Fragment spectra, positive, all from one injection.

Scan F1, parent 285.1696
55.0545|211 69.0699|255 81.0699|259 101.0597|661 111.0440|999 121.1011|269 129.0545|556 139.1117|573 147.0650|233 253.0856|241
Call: The ion is C15H25O5+. Retention time: 284 s.
Annotated peaks: 147.0650 C6H11O4+ | 139.1117 C9H15O+ | 129.0545 C6H9O3+ | 121.1011 C9H13+ | 111.0440 C6H7O2+ | 101.0597 C5H9O2+ | 81.0699 C6H9+ | 69.0699 C5H9+ | 55.0545 C4H7+

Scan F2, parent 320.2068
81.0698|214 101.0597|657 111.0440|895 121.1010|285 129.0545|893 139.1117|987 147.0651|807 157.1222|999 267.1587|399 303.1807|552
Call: The ion is C15H30NO6+. Retention time: 284 s.
Annotated peaks: 303.1807 C15H27O6+ | 267.1587 C15H23O4+ | 157.1222 C9H17O2+ | 147.0651 C6H11O4+ | 139.1117 C9H15O+ | 129.0545 C6H9O3+ | 121.1010 C9H13+ | 111.0440 C6H7O2+ | 101.0597 C5H9O2+ | 81.0698 C6H9+

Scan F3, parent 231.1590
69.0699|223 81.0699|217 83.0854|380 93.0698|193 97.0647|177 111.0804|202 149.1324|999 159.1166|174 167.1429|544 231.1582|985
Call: Likely formula C12H22O4 ([M+H]+, ion C12H23O4+). Likely class: Fatty Acyls. Retention time: 285 s.
Annotated peaks: 231.1582 C12H23O4+ precursor | 167.1429 C11H19O+ | 159.1166 C12H15+ | 149.1324 C11H17+ | 111.0804 C7H11O+ | 97.0647 C6H9O+ | 93.0698 C7H9+ | 83.0854 C6H11+ | 81.0699 C6H9+ | 69.0699 C5H9+
Possible structures for C12H22O4 [M+H]+ (probability): 0.40 Dodecanedioic acid, O=C(O)CCCCCCCCCCC(=O)O | 0.60 something else

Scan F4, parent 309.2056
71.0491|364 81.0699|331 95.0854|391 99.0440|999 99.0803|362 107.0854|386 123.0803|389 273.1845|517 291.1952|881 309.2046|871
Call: The ion is C18H29O4+. Retention time: 285 s.
Annotated peaks: 309.2046 C18H29O4+ precursor | 291.1952 C18H27O3+ | 273.1845 C18H25O2+ | 123.0803 C8H11O+ | 107.0854 C8H11+ | 99.0803 C6H11O+ | 99.0440 C5H7O2+ | 95.0854 C7H11+ | 81.0699 C6H9+ | 71.0491 C4H7O+

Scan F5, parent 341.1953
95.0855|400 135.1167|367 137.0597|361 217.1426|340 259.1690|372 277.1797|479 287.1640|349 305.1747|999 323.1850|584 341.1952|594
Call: The ion is C18H29O6+. Retention time: 286 s.
Annotated peaks: 341.1952 C18H29O6+ precursor | 323.1850 C18H27O5+ | 305.1747 C18H25O4+ | 287.1640 C18H23O3+ | 277.1797 C17H25O3+ | 259.1690 C17H23O2+ | 217.1426 C11H21O4+ | 137.0597 C8H9O2+ | 135.1167 C10H15+ | 95.0855 C7H11+

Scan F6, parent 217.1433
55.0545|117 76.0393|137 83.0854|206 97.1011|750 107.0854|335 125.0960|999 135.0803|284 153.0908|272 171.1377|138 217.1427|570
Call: The ion is C11H21O4+. Retention time: 286 s.
Annotated peaks: 217.1427 C11H21O4+ precursor | 171.1377 C10H19O2+ | 153.0908 C9H13O2+ | 135.0803 C9H11O+ | 125.0960 C8H13O+ | 107.0854 C8H11+ | 97.1011 C7H13+ | 83.0854 C6H11+ | 55.0545 C4H7+

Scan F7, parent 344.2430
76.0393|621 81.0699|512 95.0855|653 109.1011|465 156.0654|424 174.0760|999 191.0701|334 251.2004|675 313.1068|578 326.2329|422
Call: Likely formula C18H33NO5 ([M+H]+, ion C18H34NO5+). Likely class: Carboxylic acids and derivatives. Retention time: 287 s.
Annotated peaks: 326.2329 C18H32NO4+ | 251.2004 C16H27O2+ | 174.0760 C7H12NO4+ | 156.0654 C7H10NO3+ | 109.1011 C8H13+ | 95.0855 C7H11+ | 81.0699 C6H9+ | 76.0393 C2H6NO2+
Possible structures for C18H33NO5 [M+H]+ (probability): 0.09 O=C(O)CNC(=O)CCCCCCCCC(=O)CCCCCCO (in silico) | 0.03 16-(carboxymethylamino)-16-oxohexadecanoic acid, O=C(O)CCCCCCCCCCCCCCC(=O)NCC(=O)O (in silico) | 0.88 something else

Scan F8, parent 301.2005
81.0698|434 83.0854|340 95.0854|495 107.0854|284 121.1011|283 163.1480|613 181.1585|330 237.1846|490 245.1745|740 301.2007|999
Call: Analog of Brassylic acid (O=C(O)CCCCCCCCCCCC(=O)O); mass difference +56.0262, +C3H4O. So [M+H]+ of C16H28O5. Treat the relationship as a lead only. Retention time: 287 s.
Annotated peaks: 301.2007 C16H29O5+ precursor | 245.1745 C13H25O4+ | 237.1846 C15H25O2+ | 181.1585 C12H21O+ | 163.1480 C12H19+ | 121.1011 C9H13+ | 107.0854 C8H11+ | 95.0854 C7H11+ | 83.0854 C6H11+ | 81.0698 C6H9+

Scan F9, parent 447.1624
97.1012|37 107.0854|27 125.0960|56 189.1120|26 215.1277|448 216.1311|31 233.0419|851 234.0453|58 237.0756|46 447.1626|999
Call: Likely formula C21H28O9 ([M+Na]+, ion C21H28NaO9+). This ion alone may not settle the call. Retention time: 288 s.
Annotated peaks: 447.1626 C21H28NaO9+ precursor | 237.0756 C12H13O5+ | 233.0419 C10H10NaO5+ | 215.1277 C11H19O4+ | 125.0960 C8H13O+ | 97.1012 C7H13+

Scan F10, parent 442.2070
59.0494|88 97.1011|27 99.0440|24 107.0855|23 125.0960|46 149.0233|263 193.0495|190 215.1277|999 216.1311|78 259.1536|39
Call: Likely formula C21H28O9 ([M+NH4]+, ion C21H32NO9+). Retention time: 288 s.
Annotated peaks: 215.1277 C11H19O4+ | 193.0495 C10H9O4+ | 149.0233 C8H5O3+ | 125.0960 C8H13O+ | 59.0494 C3H7O+

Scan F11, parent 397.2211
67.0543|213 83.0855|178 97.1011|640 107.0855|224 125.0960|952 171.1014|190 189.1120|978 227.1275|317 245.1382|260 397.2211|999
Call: Tentative composition C21H33O7+. This ion alone may not settle the call. Retention time: 289 s.
Annotated peaks: 397.2211 C21H33O7+ precursor | 245.1382 C12H21O5+ | 227.1275 C12H19O4+ | 189.1120 C9H17O4+ | 171.1014 C9H15O3+ | 125.0960 C8H13O+ | 107.0855 C8H11+ | 97.1011 C7H13+ | 83.0855 C6H11+ | 67.0543 C5H7+

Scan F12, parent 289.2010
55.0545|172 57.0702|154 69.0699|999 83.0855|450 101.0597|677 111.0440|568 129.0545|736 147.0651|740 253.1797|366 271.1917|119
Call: Likely formula C15H28O5 ([M+H]+, ion C15H29O5+). Retention time: 290 s.
Annotated peaks: 253.1797 C15H25O3+ | 147.0651 C6H11O4+ | 129.0545 C6H9O3+ | 111.0440 C6H7O2+ | 101.0597 C5H9O2+ | 83.0855 C6H11+ | 69.0699 C5H9+ | 57.0702 C4H9+ | 55.0545 C4H7+
Possible structures for C15H28O5 [M+H]+ (probability): 0.25 6-(9-hydroxynonoxy)-6-oxohexanoic acid, O=C(O)CCCCC(=O)OCCCCCCCCCO | 0.75 something else

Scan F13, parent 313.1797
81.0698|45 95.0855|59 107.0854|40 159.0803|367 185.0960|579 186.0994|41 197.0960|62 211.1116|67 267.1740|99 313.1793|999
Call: The ion is C20H25O3+. Retention time: 290 s.
Annotated peaks: 313.1793 C20H25O3+ precursor | 267.1740 C19H23O+ | 211.1116 C15H15O+ | 197.0960 C14H13O+ | 185.0960 C13H13O+ | 159.0803 C11H11O+ | 107.0854 C8H11+ | 95.0855 C7H11+ | 81.0698 C6H9+

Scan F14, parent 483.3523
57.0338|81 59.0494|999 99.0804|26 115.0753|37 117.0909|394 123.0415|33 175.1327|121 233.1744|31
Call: Putatively PPG (8) (C24H50O9, [M+H]+): CC(O)COC(C)COC(C)COC(C)COC(C)COC(C)COC(C)COC(C)CO. (Organooxygen compounds). Retention time: 291 s.
Annotated peaks: 233.1744 C12H25O4+ | 175.1327 C9H19O3+ | 117.0909 C6H13O2+ | 115.0753 C6H11O2+ | 99.0804 C6H11O+ | 59.0494 C3H7O+ | 57.0338 C3H5O+

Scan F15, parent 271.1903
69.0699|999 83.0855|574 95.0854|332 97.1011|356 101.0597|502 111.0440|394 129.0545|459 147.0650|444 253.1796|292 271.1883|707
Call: Unassigned. Retention time: 291 s.

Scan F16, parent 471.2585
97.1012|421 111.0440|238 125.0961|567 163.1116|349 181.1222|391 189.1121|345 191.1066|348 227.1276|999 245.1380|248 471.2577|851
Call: The ion is C24H39O9+. Retention time: 292 s.
Annotated peaks: 471.2577 C24H39O9+ precursor | 245.1380 C12H21O5+ | 227.1276 C12H19O4+ | 191.1066 C12H15O2+ | 189.1121 C9H17O4+ | 181.1222 C11H17O2+ | 163.1116 C11H15O+ | 125.0961 C8H13O+ | 111.0440 C6H7O2+ | 97.1012 C7H13+

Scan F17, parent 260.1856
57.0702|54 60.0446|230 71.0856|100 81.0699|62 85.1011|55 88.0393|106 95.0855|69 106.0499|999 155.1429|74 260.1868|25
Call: Neutral formula C13H25NO4 ([M+H]+); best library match Ser-C10:0, SMILES CCCCCCCCCC(=O)NC(CO)C(=O)O. A positional isomer or stereoisomer could give the same spectrum. Retention time: 294 s.
Annotated peaks: 260.1868 C13H26NO4+ precursor | 155.1429 C10H19O+ (piece *C(=O)CCCCCCCCC) | 106.0499 C3H8NO3+ | 95.0855 C7H11+ | 88.0393 C3H6NO2+ | 85.1011 C6H13+ (piece *CCCCCC) | 81.0699 C6H9+ | 71.0856 C5H11+ (piece *CCCCC) | 60.0446 C2H6NO+ | 57.0702 C4H9+ (piece *CCCC)

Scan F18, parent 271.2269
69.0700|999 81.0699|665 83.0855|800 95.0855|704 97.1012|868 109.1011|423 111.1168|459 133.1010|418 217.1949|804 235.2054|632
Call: Level 3: related to the [M+H]+ ion of 16-hydroxypalmitic acid, O=C(O)CCCCCCCCCCCCCCCO, with -H2 (-2.0157 Da). Likely C16H30O3, observed as [M+H]+. Most simply two fewer hydrogens (one more ring or double bond), position undetermined. The scaffold is a hypothesis. Retention time: 294 s.
Annotated peaks: 235.2054 C16H27O+ | 217.1949 C16H25+ | 133.1010 C10H13+ | 111.1168 C8H15+ | 109.1011 C8H13+ | 97.1012 C7H13+ | 95.0855 C7H11+ | 83.0855 C6H11+ | 81.0699 C6H9+ | 69.0700 C5H9+

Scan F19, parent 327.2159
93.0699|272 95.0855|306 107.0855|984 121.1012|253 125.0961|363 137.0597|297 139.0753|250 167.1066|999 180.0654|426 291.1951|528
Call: The ion is C18H31O5+. Retention time: 296 s.
Annotated peaks: 291.1951 C18H27O3+ | 167.1066 C10H15O2+ | 139.0753 C8H11O2+ | 137.0597 C8H9O2+ | 125.0961 C8H13O+ | 121.1012 C9H13+ | 107.0855 C8H11+ | 95.0855 C7H11+ | 93.0699 C7H9+

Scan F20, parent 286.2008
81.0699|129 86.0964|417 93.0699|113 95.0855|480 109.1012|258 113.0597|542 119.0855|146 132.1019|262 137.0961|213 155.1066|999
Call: The ion is C15H28NO4+. Likely class: Carboxylic acids and derivatives. Retention time: 297 s.
Annotated peaks: 155.1066 C9H15O2+ | 137.0961 C9H13O+ | 132.1019 C6H14NO2+ | 119.0855 C9H11+ | 113.0597 C6H9O2+ | 109.1012 C8H13+ | 95.0855 C7H11+ | 93.0699 C7H9+ | 86.0964 C5H12N+ | 81.0699 C6H9+

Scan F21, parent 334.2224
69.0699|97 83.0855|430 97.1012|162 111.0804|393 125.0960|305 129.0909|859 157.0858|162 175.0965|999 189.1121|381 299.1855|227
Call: The ion is C16H32NO6+. Retention time: 297 s.
Annotated peaks: 299.1855 C16H27O5+ | 189.1121 C9H17O4+ | 175.0965 C8H15O4+ | 157.0858 C8H13O3+ | 129.0909 C7H13O2+ | 125.0960 C8H13O+ | 111.0804 C7H11O+ | 97.1012 C7H13+ | 83.0855 C6H11+ | 69.0699 C5H9+

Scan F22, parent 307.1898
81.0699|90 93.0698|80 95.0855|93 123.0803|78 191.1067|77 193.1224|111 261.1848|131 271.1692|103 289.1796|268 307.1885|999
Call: The ion is C18H27O4+. Retention time: 298 s.
Annotated peaks: 307.1885 C18H27O4+ precursor | 289.1796 C18H25O3+ | 271.1692 C18H23O2+ | 261.1848 C17H25O2+ | 193.1224 C12H17O2+ | 191.1067 C12H15O2+ | 123.0803 C8H11O+ | 95.0855 C7H11+ | 93.0698 C7H9+ | 81.0699 C6H9+

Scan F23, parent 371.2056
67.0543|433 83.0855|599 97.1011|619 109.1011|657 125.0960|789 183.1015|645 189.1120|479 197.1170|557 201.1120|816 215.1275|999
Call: Tentative composition C19H31O7+. Retention time: 300 s.
Annotated peaks: 215.1275 C11H19O4+ | 201.1120 C10H17O4+ | 197.1170 C11H17O3+ | 189.1120 C9H17O4+ | 183.1015 C10H15O3+ | 125.0960 C8H13O+ | 109.1011 C8H13+ | 97.1011 C7H13+ | 83.0855 C6H11+ | 67.0543 C5H7+

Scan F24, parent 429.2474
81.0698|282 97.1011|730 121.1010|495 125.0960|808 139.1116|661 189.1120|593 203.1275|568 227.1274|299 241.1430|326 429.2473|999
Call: The ion is C22H37O8+. Retention time: 300 s.
Annotated peaks: 429.2473 C22H37O8+ precursor | 241.1430 C13H21O4+ | 227.1274 C12H19O4+ | 203.1275 C10H19O4+ | 189.1120 C9H17O4+ | 139.1116 C9H15O+ | 125.0960 C8H13O+ | 121.1010 C9H13+ | 97.1011 C7H13+ | 81.0698 C6H9+

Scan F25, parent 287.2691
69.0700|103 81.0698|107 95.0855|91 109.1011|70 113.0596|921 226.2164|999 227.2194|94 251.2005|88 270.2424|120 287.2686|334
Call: Likely formula C16H34N2O2 ([M+H]+, ion C16H35N2O2+). Retention time: 302 s.
Annotated peaks: 287.2686 C16H35N2O2+ precursor | 270.2424 C16H32NO2+ | 226.2164 C14H28NO+ | 113.0596 C6H9O2+ | 109.1011 C8H13+ | 95.0855 C7H11+ | 81.0698 C6H9+ | 69.0700 C5H9+

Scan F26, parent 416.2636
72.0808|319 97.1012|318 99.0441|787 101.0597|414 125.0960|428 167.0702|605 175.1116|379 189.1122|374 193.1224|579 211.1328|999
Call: Tentative composition C21H38NO7+. Retention time: 306 s.
Annotated peaks: 211.1328 C12H19O3+ | 193.1224 C12H17O2+ | 189.1122 C9H17O4+ | 175.1116 C12H15O+ | 167.0702 C9H11O3+ | 125.0960 C8H13O+ | 101.0597 C5H9O2+ | 99.0441 C5H7O2+ | 97.1012 C7H13+

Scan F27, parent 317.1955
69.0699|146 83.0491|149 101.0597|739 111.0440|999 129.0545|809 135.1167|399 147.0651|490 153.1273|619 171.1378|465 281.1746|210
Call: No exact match. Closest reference: 3-hydroxydecanoyl glutamic acid, CCCCCCCC(O)CC(=O)NC(CCC(=O)O)C(=O)O ([M+H]+ 318.1911), shifted by -0.9952 (+CH -N). Formula C16H28O6, [M+H]+. The scaffold is a hypothesis. Retention time: 306 s.
Annotated peaks: 281.1746 C16H25O4+ | 153.1273 C10H17O+ | 147.0651 C6H11O4+ | 135.1167 C10H15+ | 129.0545 C6H9O3+ | 101.0597 C5H9O2+ | 83.0491 C5H7O+ | 69.0699 C5H9+

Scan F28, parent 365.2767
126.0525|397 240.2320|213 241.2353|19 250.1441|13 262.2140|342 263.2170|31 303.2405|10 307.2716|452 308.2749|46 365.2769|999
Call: [M+Na]+ of C19H38N2O3: Lauramidopropyl betaine, CCCCCCCCCCCC(=O)NCCC[N+](C)(C)CC(=O)[O-], or an isomer much like it. Retention time: 308 s.
Annotated peaks: 365.2769 C19H38N2NaO3+ precursor | 307.2716 C17H36N2NaO+ | 262.2140 C15H29NNaO+ | 240.2320 C15H30NO+ | 126.0525 C4H9NNaO2+
Possible structures for C19H38N2O3 [M+Na]+ (probability): 0.93 Lauramidopropyl betaine, CCCCCCCCCCCC(=O)NCCC[N+](C)(C)CC(=O)[O-] | 0.07 something else

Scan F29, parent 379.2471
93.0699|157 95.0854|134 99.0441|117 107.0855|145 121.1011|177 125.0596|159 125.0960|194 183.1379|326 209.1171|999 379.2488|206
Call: The ion is C22H35O5+. Retention time: 309 s.
Annotated peaks: 379.2488 C22H35O5+ precursor | 209.1171 C12H17O3+ | 183.1379 C11H19O2+ | 125.0960 C8H13O+ | 125.0596 C7H9O2+ | 121.1011 C9H13+ | 107.0855 C8H11+ | 99.0441 C5H7O2+ | 95.0854 C7H11+ | 93.0699 C7H9+

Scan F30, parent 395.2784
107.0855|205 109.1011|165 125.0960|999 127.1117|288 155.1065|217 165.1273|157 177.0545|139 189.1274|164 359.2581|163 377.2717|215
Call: The ion is C23H39O5+. Retention time: 310 s.
Annotated peaks: 359.2581 C23H35O3+ | 189.1274 C13H17O+ | 177.0545 C10H9O3+ | 165.1273 C11H17O+ | 155.1065 C9H15O2+ | 127.1117 C8H15O+ | 125.0960 C8H13O+ | 109.1011 C8H13+ | 107.0855 C8H11+

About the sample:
Source given for the study: built environment
Instrument: Q Exactive
Sample metadata: setting: teaching building; surface location: stair_handrail; method: C18 positive ESI Q Exactive Plus; extract: 50% ethanol; material: metal surface swab
Title: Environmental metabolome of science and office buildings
